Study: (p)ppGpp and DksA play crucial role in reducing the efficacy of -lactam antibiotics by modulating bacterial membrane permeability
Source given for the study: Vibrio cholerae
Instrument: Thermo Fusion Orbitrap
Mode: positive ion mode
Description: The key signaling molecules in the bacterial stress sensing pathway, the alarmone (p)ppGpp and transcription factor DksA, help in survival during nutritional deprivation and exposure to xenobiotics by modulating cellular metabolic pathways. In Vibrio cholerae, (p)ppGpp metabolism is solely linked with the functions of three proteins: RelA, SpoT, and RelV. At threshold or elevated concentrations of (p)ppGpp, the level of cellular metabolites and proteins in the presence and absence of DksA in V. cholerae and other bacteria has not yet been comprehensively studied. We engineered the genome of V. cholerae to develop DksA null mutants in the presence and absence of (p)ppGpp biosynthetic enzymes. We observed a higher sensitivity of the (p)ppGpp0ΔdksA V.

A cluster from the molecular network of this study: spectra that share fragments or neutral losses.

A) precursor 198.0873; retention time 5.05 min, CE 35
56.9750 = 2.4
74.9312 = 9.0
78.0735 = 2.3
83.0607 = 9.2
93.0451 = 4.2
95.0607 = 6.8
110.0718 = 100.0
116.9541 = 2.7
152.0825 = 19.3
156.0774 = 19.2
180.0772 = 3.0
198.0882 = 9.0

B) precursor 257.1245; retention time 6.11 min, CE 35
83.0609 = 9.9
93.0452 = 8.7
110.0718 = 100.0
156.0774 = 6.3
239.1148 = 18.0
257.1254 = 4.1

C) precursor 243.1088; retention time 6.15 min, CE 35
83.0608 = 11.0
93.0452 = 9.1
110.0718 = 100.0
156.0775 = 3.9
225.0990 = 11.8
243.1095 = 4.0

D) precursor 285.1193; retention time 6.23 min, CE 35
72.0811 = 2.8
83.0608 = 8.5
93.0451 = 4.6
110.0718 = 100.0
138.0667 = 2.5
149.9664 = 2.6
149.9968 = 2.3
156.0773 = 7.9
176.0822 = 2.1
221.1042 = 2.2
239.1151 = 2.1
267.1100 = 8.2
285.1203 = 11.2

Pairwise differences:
D - A: 87.0320 (+C3H5NO2)
D - C: 42.0106 (+C2H2O)
B - C: 14.0157 (+CH2)

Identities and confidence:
A: N-Acetylhistidine, C8H11N3O3, [M+H]+, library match (level 2). SMILES N(C(C)=O)C(Cc1c[nH]cn1)C(=O)O
D: Likely formula C11H16N4O5 ([M+H]+, ion C11H17N4O5+).
C: Fragments: 225.0990 C9H13N4O3+, 110.0718 C5H8N3+, 83.0608 C4H7N2+. The ion is C9H15N4O4+. Confidence 1.00.
B: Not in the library, but it fragments like Ser-His (NC(CO)C(=O)NC(Cc1cnc[nH]1)C(=O)O) offset by +14.0157 = +CH2. Ion C10H17N4O4+, neutral C10H16N4O4. The scaffold is a hypothesis.
